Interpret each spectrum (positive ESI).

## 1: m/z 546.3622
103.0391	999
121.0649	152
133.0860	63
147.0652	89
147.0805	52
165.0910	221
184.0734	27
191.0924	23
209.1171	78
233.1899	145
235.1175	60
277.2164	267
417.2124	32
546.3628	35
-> C28H52NO9+; most likely C28H48O9 as [M+NH4]+. No structure assigned. Estimated probability 0.99. Observed at 16.0 min.
Peaks: 546.3628 C28H52NO9+ precursor; 277.2164 C18H29O2+; 235.1175 C10H19O6+; 233.1899 C16H25O+; 209.1171 C12H17O3+; 165.0910 C10H13O2+; 147.0805 C10H11O+; 147.0652 C6H11O4+; 133.0860 C6H13O3+; 121.0649 C8H9O+; 103.0391 C4H7O3+
Ranked candidates for C28H48O9 [M+NH4]+: CC(C)(C)CC(C)(C)c1ccc(OCCOCCOCCOCCOCCOCCOCC(=O)O)cc1 (in silico), p=21%; something else, p=79%

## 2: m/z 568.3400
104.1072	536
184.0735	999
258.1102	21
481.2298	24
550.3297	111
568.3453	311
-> [M+H]+ of LPC 22:6, C30H50NO7P (rule-based lipid annotation). Observed at 16.1 min.
Peaks: 568.3453 C30H51NO7P+ precursor; 550.3297 C30H49NO6P+ loss of H2O; 184.0735 C5H15NO4P+; 104.1072 C5H14NO+

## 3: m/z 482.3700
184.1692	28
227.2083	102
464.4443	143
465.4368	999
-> Unknown. Observed at 16.2 min.

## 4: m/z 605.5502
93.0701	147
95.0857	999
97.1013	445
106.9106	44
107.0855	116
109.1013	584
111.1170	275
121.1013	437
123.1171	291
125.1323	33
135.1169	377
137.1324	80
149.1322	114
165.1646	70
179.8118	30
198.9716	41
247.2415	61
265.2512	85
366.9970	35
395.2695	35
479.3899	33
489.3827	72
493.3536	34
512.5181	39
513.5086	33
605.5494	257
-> C39H73O4+; most likely C39H74O5 as [M+H-H2O]+. No structure assigned. Estimated probability 0.92. Observed at 16.9 min.
Peaks: 605.5494 C39H73O4+ precursor; 265.2512 C18H33O+; 247.2415 C18H31+; 165.1646 C12H21+; 149.1322 C11H17+; 137.1324 C10H17+; 135.1169 C10H15+; 123.1171 C9H15+; 121.1013 C9H13+; 111.1170 C8H15+; 109.1013 C8H13+; 107.0855 C8H11+; 97.1013 C7H13+; 95.0857 C7H11+; 93.0701 C7H9+

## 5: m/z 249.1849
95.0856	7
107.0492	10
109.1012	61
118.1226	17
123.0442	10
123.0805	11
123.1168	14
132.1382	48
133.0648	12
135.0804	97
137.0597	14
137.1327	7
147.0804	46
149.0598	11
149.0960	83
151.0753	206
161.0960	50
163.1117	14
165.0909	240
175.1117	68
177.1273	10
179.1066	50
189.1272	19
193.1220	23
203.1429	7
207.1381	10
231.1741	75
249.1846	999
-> C16H25O2+; most likely C16H24O2 as [M+H]+. No structure assigned. Estimated probability 0.96. Observed at 17.3 min.
Peaks: 249.1846 C16H25O2+ precursor; 231.1741 C16H23O+ loss of H2O; 193.1220 C12H17O2+ loss of C4H8; 189.1272 C13H17O+ loss of C3H8O; 179.1066 C11H15O2+ loss of C5H10; 177.1273 C12H17O+ loss of C4H8O; 175.1117 C12H15O+ loss of C4H10O; 165.0909 C10H13O2+ loss of C6H12; 163.1117 C11H15O+ loss of C5H10O; 161.0960 C11H13O+ loss of C5H12O; 151.0753 C9H11O2+ loss of C7H14; 149.0960 C10H13O+ loss of C6H12O; 149.0598 C9H9O2+ loss of C7H16; 147.0804 C10H11O+ loss of C6H14O; 137.0597 C8H9O2+ loss of C8H16; 135.0804 C9H11O+ loss of C7H14O; 133.0648 C9H9O+ loss of C7H16O; 123.1168 C9H15+ loss of C7H10O2; 123.0805 C8H11O+ loss of C8H14O; 123.0442 C7H7O2+ loss of C9H18; 109.1012 C8H13+ loss of C8H12O2; 107.0492 C7H7O+ loss of C9H18O

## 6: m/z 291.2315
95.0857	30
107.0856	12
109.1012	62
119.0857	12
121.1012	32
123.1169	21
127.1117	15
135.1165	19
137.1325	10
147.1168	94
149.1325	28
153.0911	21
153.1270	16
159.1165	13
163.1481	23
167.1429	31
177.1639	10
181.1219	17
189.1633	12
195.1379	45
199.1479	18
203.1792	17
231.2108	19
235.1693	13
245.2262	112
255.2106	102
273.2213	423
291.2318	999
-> C19H31O2+; most likely C19H30O2 as [M+H]+. No structure assigned. Estimated probability 0.98. Observed at 18.1 min.
Peaks: 291.2318 C19H31O2+ precursor; 273.2213 C19H29O+ loss of H2O; 255.2106 C19H27+ loss of 2 H2O; 245.2262 C18H29+ loss of CH2O2; 231.2108 C17H27+ loss of C2H4O2; 195.1379 C12H19O2+ loss of C7H12; 181.1219 C11H17O2+ loss of C8H14; 167.1429 C11H19O+ loss of C8H12O; 163.1481 C12H19+ loss of C7H12O2; 153.0911 C9H13O2+ loss of C10H18; 149.1325 C11H17+ loss of C8H14O2; 147.1168 C11H15+ loss of C8H16O2; 135.1165 C10H15+ loss of C9H16O2; 123.1169 C9H15+ loss of C10H16O2; 121.1012 C9H13+ loss of C10H18O2; 109.1012 C8H13+ loss of C11H18O2; 95.0857 C7H11+ loss of C12H20O2

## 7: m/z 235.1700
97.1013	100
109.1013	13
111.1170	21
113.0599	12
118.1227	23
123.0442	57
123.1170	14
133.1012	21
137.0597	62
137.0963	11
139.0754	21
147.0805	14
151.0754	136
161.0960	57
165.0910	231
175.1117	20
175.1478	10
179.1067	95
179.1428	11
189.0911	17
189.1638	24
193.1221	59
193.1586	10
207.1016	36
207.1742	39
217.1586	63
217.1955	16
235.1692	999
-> C15H23O2+; most likely C15H22O2 as [M+H]+. No structure assigned. Estimated probability 0.94. Observed at 18.4 min.
Peaks: 235.1692 C15H23O2+ precursor; 217.1586 C15H21O+ loss of H2O; 207.1742 C14H23O+ loss of CO; 193.1586 C13H21O+ loss of C2H2O; 193.1221 C12H17O2+ loss of C3H6; 189.1638 C14H21+ loss of CH2O2; 179.1428 C12H19O+ loss of C3H4O; 179.1067 C11H15O2+ loss of C4H8; 175.1478 C13H19+ loss of C2H4O2; 175.1117 C12H15O+ loss of C3H8O; 165.0910 C10H13O2+ loss of C5H10; 161.0960 C11H13O+ loss of C4H10O; 151.0754 C9H11O2+ loss of C6H12; 147.0805 C10H11O+ loss of C5H12O; 139.0754 C8H11O2+ loss of C7H12; 137.0963 C9H13O+ loss of C6H10O; 137.0597 C8H9O2+ loss of C7H14; 133.1012 C10H13+ loss of C5H10O2; 123.1170 C9H15+ loss of C6H8O2; 123.0442 C7H7O2+ loss of C8H16; 113.0599 C6H9O2+ loss of C9H14; 111.1170 C8H15+ loss of C7H8O2; 109.1013 C8H13+ loss of C7H10O2; 97.1013 C7H13+ loss of C8H10O2

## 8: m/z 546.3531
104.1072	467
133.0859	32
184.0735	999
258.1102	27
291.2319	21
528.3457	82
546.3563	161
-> [M+H]+ of LPC 20:3, C28H52NO7P (rule-based lipid annotation). Observed at 18.6 min.
Peaks: 546.3563 C28H53NO7P+ precursor; 528.3457 C28H51NO6P+ loss of H2O; 184.0735 C5H15NO4P+; 104.1072 C5H14NO+

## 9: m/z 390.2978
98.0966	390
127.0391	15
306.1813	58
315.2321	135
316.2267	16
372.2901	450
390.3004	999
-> C24H40NO3+; most likely C24H39NO3 as [M+H]+. No structure assigned. Estimated probability 0.93. Observed at 18.7 min.
Peaks: 390.3004 C24H40NO3+ precursor; 372.2901 C24H38NO2+ loss of H2O; 315.2321 C21H31O2+ loss of C3H9NO; 98.0966 C6H12N+

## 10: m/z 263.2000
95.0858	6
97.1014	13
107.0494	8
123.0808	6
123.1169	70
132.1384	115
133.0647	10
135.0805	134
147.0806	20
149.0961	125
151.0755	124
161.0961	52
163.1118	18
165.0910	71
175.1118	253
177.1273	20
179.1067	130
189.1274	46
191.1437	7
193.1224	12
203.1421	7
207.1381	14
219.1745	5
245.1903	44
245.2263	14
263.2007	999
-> The ion is C17H27O2+. Estimated probability 0.99. Observed at 19.0 min.
Peaks: 263.2007 C17H27O2+ precursor; 245.1903 C17H25O+ loss of H2O; 207.1381 C13H19O2+ loss of C4H8; 193.1224 C12H17O2+ loss of C5H10; 189.1274 C13H17O+ loss of C4H10O; 179.1067 C11H15O2+ loss of C6H12; 177.1273 C12H17O+ loss of C5H10O; 175.1118 C12H15O+ loss of C5H12O; 165.0910 C10H13O2+ loss of C7H14; 163.1118 C11H15O+ loss of C6H12O; 161.0961 C11H13O+ loss of C6H14O; 151.0755 C9H11O2+ loss of C8H16; 149.0961 C10H13O+ loss of C7H14O; 147.0806 C10H11O+ loss of C7H16O; 135.0805 C9H11O+ loss of C8H16O; 133.0647 C9H9O+ loss of C8H18O; 123.1169 C9H15+ loss of C8H12O2; 97.1014 C7H13+ loss of C10H14O2

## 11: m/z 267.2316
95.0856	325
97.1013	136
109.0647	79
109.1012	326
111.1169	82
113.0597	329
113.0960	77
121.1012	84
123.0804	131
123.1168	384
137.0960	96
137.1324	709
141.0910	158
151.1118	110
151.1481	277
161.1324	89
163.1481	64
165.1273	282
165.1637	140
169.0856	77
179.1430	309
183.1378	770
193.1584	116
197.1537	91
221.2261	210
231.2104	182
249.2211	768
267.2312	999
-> C17H31O2+; most likely C17H30O2 as [M+H]+. No structure assigned. Estimated probability 0.75. Observed at 20.2 min.
Peaks: 267.2312 C17H31O2+ precursor; 249.2211 C17H29O+ loss of H2O; 231.2104 C17H27+ loss of 2 H2O; 221.2261 C16H29+ loss of CH2O2; 197.1537 C12H21O2+ loss of C5H10; 193.1584 C13H21O+ loss of C4H10O; 183.1378 C11H19O2+ loss of C6H12; 179.1430 C12H19O+ loss of C5H12O; 165.1637 C12H21+ loss of C5H10O2; 165.1273 C11H17O+ loss of C6H14O; 163.1481 C12H19+ loss of C5H12O2; 151.1481 C11H19+ loss of C6H12O2; 151.1118 C10H15O+ loss of C7H16O; 141.0910 C8H13O2+ loss of C9H18; 137.1324 C10H17+ loss of C7H14O2; 137.0960 C9H13O+ loss of C8H18O; 123.1168 C9H15+ loss of C8H16O2; 123.0804 C8H11O+ loss of C9H20O; 121.1012 C9H13+ loss of C8H18O2; 113.0960 C7H13O+ loss of C10H18O; 113.0597 C6H9O2+ loss of C11H22; 111.1169 C8H15+ loss of C9H16O2; 109.1012 C8H13+ loss of C9H18O2; 109.0647 C7H9O+ loss of C10H22O; 97.1013 C7H13+ loss of C10H18O2; 95.0856 C7H11+ loss of C10H20O2
Ranked candidates for C17H30O2 [M+H]+: 4-dodecyl-2-methyl-2H-furan-5-one, CCCCCCCCCCCCC1=CC(C)OC1=O, p=15%; Capensifuranone, CCCC(C)CC(C)CC(C)C1OC(=O)C(C)=C1C, p=7%; 2-heptyl-4-hexyl-2H-furan-5-one, CCCCCCCC1C=C(CCCCCC)C(=O)O1, p=6%; something else, p=72%

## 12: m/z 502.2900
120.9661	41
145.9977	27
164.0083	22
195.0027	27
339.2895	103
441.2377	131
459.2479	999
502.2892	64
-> C23H46NO7P, seen as [M+Na]+: LPE 18:1. Observed at 20.7 min.
Peaks: 502.2892 C23H46NNaO7P+ precursor; 459.2479 C21H41NaO7P+ loss of C2H5N; 441.2377 C21H39NaO6P+ loss of C2H7NO; 195.0027 C3H9NaO6P+; 164.0083 C2H8NNaO4P+; 145.9977 C2H6NNaO3P+

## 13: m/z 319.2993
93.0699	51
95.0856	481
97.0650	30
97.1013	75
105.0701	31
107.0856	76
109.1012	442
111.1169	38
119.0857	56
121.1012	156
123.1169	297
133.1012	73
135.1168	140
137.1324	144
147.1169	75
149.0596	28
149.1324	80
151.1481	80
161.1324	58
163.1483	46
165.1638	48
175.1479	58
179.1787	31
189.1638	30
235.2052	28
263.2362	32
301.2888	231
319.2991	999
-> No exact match. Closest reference: FA 18:2 ([M+H-H2O]+ 263.2369), shifted by +56.0626 (+C4H8). That gives C22H39O+. Most simply C4H8 more (longer chain), position undetermined. The scaffold is a hypothesis. Observed at 21.0 min.
Peaks: 319.2991 C22H39O+ precursor; 301.2888 C22H37+ loss of H2O; 263.2362 C18H31O+ loss of C4H8; 189.1638 C14H21+ loss of C8H18O; 179.1787 C13H23+ loss of C9H16O; 175.1479 C13H19+ loss of C9H20O; 165.1638 C12H21+ loss of C10H18O; 163.1483 C12H19+ loss of C10H20O; 161.1324 C12H17+ loss of C10H22O; 151.1481 C11H19+ loss of C11H20O; 149.1324 C11H17+ loss of C11H22O; 147.1169 C11H15+ loss of C11H24O; 137.1324 C10H17+ loss of C12H22O; 135.1168 C10H15+ loss of C12H24O; 133.1012 C10H13+ loss of C12H26O; 123.1169 C9H15+ loss of C13H24O; 121.1012 C9H13+ loss of C13H26O; 119.0857 C9H11+; 111.1169 C8H15+; 109.1012 C8H13+; 107.0856 C8H11+; 105.0701 C8H9+; 97.1013 C7H13+; 97.0650 C6H9O+; 95.0856 C7H11+; 93.0699 C7H9+

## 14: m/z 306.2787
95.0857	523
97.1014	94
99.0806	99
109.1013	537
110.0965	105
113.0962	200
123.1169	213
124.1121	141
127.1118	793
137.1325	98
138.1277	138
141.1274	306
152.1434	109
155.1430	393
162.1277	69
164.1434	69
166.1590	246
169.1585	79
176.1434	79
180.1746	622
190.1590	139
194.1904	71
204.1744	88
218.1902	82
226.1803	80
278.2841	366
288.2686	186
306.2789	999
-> The ion is C20H36NO+. Estimated probability 0.98. Observed at 21.3 min.
Peaks: 306.2789 C20H36NO+ precursor; 288.2686 C20H34N+ loss of H2O; 278.2841 C19H36N+ loss of CO; 218.1902 C15H24N+ loss of C5H12O; 204.1744 C14H22N+ loss of C6H14O; 194.1904 C13H24N+ loss of C7H12O; 190.1590 C13H20N+ loss of C7H16O; 180.1746 C12H22N+ loss of C8H14O; 176.1434 C12H18N+ loss of C8H18O; 169.1585 C11H21O+ loss of C9H15N; 166.1590 C11H20N+ loss of C9H16O; 164.1434 C11H18N+ loss of C9H18O; 162.1277 C11H16N+ loss of C9H20O; 155.1430 C10H19O+ loss of C10H17N; 152.1434 C10H18N+ loss of C10H18O; 141.1274 C9H17O+ loss of C11H19N; 138.1277 C9H16N+ loss of C11H20O; 137.1325 C10H17+ loss of C10H19NO; 127.1118 C8H15O+ loss of C12H21N; 124.1121 C8H14N+ loss of C12H22O; 123.1169 C9H15+ loss of C11H21NO; 113.0962 C7H13O+ loss of C13H23N; 110.0965 C7H12N+ loss of C13H24O; 109.1013 C8H13+ loss of C12H23NO; 99.0806 C6H11O+; 97.1014 C7H13+; 95.0857 C7H11+

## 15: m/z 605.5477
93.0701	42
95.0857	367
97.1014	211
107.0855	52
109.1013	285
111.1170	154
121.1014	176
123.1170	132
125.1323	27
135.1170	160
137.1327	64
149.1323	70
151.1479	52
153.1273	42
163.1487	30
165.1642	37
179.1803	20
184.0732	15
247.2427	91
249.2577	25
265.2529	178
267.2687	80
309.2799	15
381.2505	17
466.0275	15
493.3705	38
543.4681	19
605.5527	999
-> C39H73O4+; most likely C39H74O5 as [M+H-H2O]+. No structure assigned. Likely class: Glycerolipids. Estimated probability 0.94. Observed at 21.7 min.
Peaks: 605.5527 C39H73O4+ precursor; 309.2799 C20H37O2+; 267.2687 C18H35O+; 265.2529 C18H33O+; 249.2577 C18H33+; 247.2427 C18H31+; 179.1803 C13H23+; 165.1642 C12H21+; 163.1487 C12H19+; 153.1273 C10H17O+; 151.1479 C11H19+; 149.1323 C11H17+; 137.1327 C10H17+; 135.1170 C10H15+; 125.1323 C9H17+; 123.1170 C9H15+; 121.1014 C9H13+; 111.1170 C8H15+; 109.1013 C8H13+; 107.0855 C8H11+; 97.1014 C7H13+; 95.0857 C7H11+; 93.0701 C7H9+

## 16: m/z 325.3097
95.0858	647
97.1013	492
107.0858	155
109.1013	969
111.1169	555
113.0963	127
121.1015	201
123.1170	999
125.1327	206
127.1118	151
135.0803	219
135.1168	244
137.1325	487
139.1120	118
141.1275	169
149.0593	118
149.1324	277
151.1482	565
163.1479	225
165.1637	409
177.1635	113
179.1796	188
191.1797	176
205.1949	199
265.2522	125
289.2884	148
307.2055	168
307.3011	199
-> C21H41O2+; most likely C21H40O2 as [M+H]+. No structure assigned. Estimated probability 0.89. Observed at 22.0 min.
Peaks: 307.3011 C21H39O+ loss of H2O; 289.2884 C21H37+ loss of 2 H2O; 265.2522 C18H33O+ loss of C3H8O; 179.1796 C13H23+ loss of C8H18O2; 177.1635 C13H21+ loss of C8H20O2; 165.1637 C12H21+ loss of C9H20O2; 163.1479 C12H19+ loss of C9H22O2; 151.1482 C11H19+ loss of C10H22O2; 149.1324 C11H17+ loss of C10H24O2; 141.1275 C9H17O+ loss of C12H24O; 139.1120 C9H15O+ loss of C12H26O; 137.1325 C10H17+ loss of C11H24O2; 135.1168 C10H15+ loss of C11H26O2; 127.1118 C8H15O+ loss of C13H26O; 125.1327 C9H17+; 123.1170 C9H15+; 121.1015 C9H13+; 113.0963 C7H13O+; 111.1169 C8H15+; 109.1013 C8H13+; 107.0858 C8H11+; 97.1013 C7H13+; 95.0858 C7H11+

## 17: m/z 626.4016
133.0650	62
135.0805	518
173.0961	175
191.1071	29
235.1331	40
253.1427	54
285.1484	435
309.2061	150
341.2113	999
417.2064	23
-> C37H56NO7+; most likely C37H52O7 as [M+NH4]+. No structure assigned. Estimated probability 0.95. Observed at 22.0 min.
Peaks: 341.2113 C22H29O3+; 309.2061 C18H29O4+; 285.1484 C18H21O3+; 253.1427 C14H21O4+; 235.1331 C14H19O3+; 173.0961 C12H13O+; 135.0805 C9H11O+; 133.0650 C9H9O+

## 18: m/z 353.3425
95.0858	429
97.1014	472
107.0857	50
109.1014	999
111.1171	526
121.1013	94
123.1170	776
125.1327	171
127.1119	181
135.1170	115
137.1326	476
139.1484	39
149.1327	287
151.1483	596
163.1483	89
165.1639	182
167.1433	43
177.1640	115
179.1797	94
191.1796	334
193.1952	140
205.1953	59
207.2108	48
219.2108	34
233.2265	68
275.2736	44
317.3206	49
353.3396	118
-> C23H45O2+; most likely C23H44O2 as [M+H]+. No structure assigned. Estimated probability 0.93. Observed at 23.8 min.
Peaks: 353.3396 C23H45O2+ precursor; 317.3206 C23H41+ loss of 2 H2O; 275.2736 C20H35+ loss of C3H10O2; 207.2108 C15H27+ loss of C8H18O2; 193.1952 C14H25+ loss of C9H20O2; 191.1796 C14H23+ loss of C9H22O2; 179.1797 C13H23+ loss of C10H22O2; 177.1640 C13H21+ loss of C10H24O2; 167.1433 C11H19O+ loss of C12H26O; 165.1639 C12H21+ loss of C11H24O2; 163.1483 C12H19+ loss of C11H26O2; 151.1483 C11H19+; 149.1327 C11H17+; 137.1326 C10H17+; 135.1170 C10H15+; 127.1119 C8H15O+; 125.1327 C9H17+; 123.1170 C9H15+; 121.1013 C9H13+; 111.1171 C8H15+; 109.1014 C8H13+; 107.0857 C8H11+; 97.1014 C7H13+; 95.0858 C7H11+

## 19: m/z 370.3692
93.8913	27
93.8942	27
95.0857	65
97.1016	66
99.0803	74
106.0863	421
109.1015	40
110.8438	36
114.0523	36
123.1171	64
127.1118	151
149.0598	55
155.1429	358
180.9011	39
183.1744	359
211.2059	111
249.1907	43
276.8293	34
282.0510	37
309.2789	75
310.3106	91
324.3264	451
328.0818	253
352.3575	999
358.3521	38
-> The ion is C23H48NO2+. Estimated probability 0.98. Observed at 24.0 min.
Peaks: 352.3575 C23H46NO+ loss of H2O; 324.3264 C21H42NO+ loss of C2H6O; 310.3106 C20H40NO+ loss of C3H8O; 211.2059 C14H27O+ loss of C9H21NO; 183.1744 C12H23O+ loss of C11H25NO; 155.1429 C10H19O+; 127.1118 C8H15O+; 123.1171 C9H15+; 106.0863 C4H12NO2+; 99.0803 C6H11O+; 97.1016 C7H13+; 95.0857 C7H11+
Ranked candidates for C23H47NO2 [M+H]+: CCCCCCCCCCCCCCCCCNCCCCCC(=O)O, p=5%; 2-[2-hydroxyethyl(nonadec-1-enyl)amino]ethanol, CCCCCCCCCCCCCCCCCC=CN(CCO)CCO, p=5%; something else, p=90%

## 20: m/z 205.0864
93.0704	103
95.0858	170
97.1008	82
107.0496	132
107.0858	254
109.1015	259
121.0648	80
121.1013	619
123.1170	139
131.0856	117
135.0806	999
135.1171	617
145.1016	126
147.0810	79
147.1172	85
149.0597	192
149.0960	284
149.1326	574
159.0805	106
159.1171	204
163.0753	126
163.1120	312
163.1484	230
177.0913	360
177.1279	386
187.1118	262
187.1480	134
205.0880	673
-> The ion is C12H13O3+. Estimated probability 0.94. Observed at 24.2 min.
Peaks: 205.0880 C12H13O3+ precursor; 177.0913 C11H13O2+ loss of CO; 163.0753 C10H11O2+ loss of C2H2O; 159.0805 C11H11O+ loss of CH2O2; 149.0960 C10H13O+ loss of C2O2; 149.0597 C9H9O2+ loss of C3H4O; 147.0810 C10H11O+ loss of C2H2O2; 135.0806 C9H11O+ loss of C3H2O2; 131.0856 C10H11+ loss of C2H2O3; 121.1013 C9H13+ loss of C3O3; 121.0648 C8H9O+ loss of C4H4O2; 107.0858 C8H11+ loss of C4H2O3; 107.0496 C7H7O+ loss of C5H6O2; 93.0704 C7H9+ loss of C5H4O3

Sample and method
Sample origin: Homo sapiens
MS platform: LTQ Orbitrap Velos
Run details: method: lipidomics LC-MS/MS, HSST3 column, positive mode; material: primary lung fibroblasts; treatment: icMERS-CoV infection; time: 12 h
Study: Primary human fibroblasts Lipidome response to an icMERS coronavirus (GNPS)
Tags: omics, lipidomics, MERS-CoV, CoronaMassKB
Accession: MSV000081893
